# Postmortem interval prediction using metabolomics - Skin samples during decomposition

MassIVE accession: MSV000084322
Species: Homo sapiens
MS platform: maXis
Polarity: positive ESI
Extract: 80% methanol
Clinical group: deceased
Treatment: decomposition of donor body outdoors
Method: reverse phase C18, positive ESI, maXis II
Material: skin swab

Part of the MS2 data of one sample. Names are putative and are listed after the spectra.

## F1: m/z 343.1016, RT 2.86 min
very strong (over 50%):
181.0485 [C9H9O4+]
strong (15 to 50%):
163.0738 [C10H11O2+]
medium (4 to 15%):
343.0986 [C15H19O9+ (precursor)]	325.0871	182.0522	199.0647	105.0326 [C7H5O+]
weak (up to 4%):
341.1501	199.0311	99.0441	199.0460	97.0302	127.0249	155.0766	283.1525	140.0477	163.1185	225.0721	326.0920	182.0024	325.2088	279.1592	163.9714	127.0437	307.1659	235.1115	307.0344	96.9989
## F2: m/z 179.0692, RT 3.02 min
very strong (over 50%):
179.0700 [C10H11O3+ (precursor)]	147.0455 [C9H7O2+ (CH4O lost)]
strong (15 to 50%):
161.0606 [C10H9O2+ (H2O lost)]
medium (4 to 15%):
120.0483	91.0559 [C7H7+ (C3H4O3 lost)]	136.0590
weak (up to 4%):
133.0594
## F3: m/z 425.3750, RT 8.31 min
very strong (over 50%):
425.3789 [C30H49O+ (precursor)]
strong (15 to 50%):
205.1942 [C15H25+]	407.3668 [C30H47+ (H2O lost)]	271.2381
medium (4 to 15%):
177.1614	329.2820 [C23H37O+ (C7H12 lost)]	207.1751 [C14H23O+]	423.3405	189.1631 [C14H21+]	423.3673	109.1025 [C8H13+]	217.1908	95.0850 [C7H11+]	206.1962	203.1821	179.1424 [C12H19O+]	221.1904 [C15H25O+]	231.2086 [C17H27+]	121.0978	245.2245 [C18H29+]	175.1479 [C13H19+]	219.2112 [C16H27+]	123.1194	408.3538	203.1600	257.2205	269.2287 [C20H29+]	330.2862
## F4: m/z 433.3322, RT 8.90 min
very strong (over 50%):
141.1634 [C10H21+]	149.0242 [C8H5O3+]	127.1510	85.1024 [C6H13+]
strong (15 to 50%):
99.1163 [C7H15+]	275.1627 [C17H23O3+]	201.1417	431.3393	290.1852	142.1622	176.9958	378.3815	430.3709	293.1746 [C17H25O4+]	150.0320	289.1450	127.1300
medium (4 to 15%):
276.1626	404.3585	413.3095	408.1530	372.3022	307.1921 [C18H27O4+]	415.2404	177.1278 [C12H17O+]
weak (up to 4%):
148.9942

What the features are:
F1 (343.1016): The ion is C15H19O9+.
F2 (179.0692): C10H11O3+; most likely C10H10O3 as [M+H]+. No structure assigned.
Possible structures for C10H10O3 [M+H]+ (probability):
  Coniferyl aldehyde, COc1cc(C=CC=O)ccc1O, p=15%
  3-(methoxymethylidene)-1-benzofuran-2-ol, COC=C1c2ccccc2OC1O, p=9%
  3-(3-hydroxy-4-methoxyphenyl)prop-2-enal, COc1ccc(C=CC=O)cc1O, p=6%
  3-(2-hydroxy-3-methoxyphenyl)prop-2-enal, COc1cccc(C=CC=O)c1O, p=5%
  3-(methoxymethyl)-3H-2-benzofuran-1-one, COCC1OC(=O)c2ccccc21, p=4%
  something else, p=61%
F3 (425.3750): The ion is C30H49O+.
Possible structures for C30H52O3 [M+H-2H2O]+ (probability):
  Protopanaxadiol, CC(C)=CCCC(C)(O)C1CCC2(C)C1C(O)CC1C3(C)CCC(O)C(C)(C)C3CCC12C, p=30%
  something else, p=70%
F4 (433.3322): C27H45O4+; most likely C27H44O4 as [M+H]+. No structure assigned. Likely class: Benzene and substituted derivatives.
Possible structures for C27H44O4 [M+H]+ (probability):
  CC(CCCOC(=O)c1ccccc1C(=O)OCCC(C)CC(C)(C)C)CC(C)(C)C (in silico), p=11%
  something else, p=89%
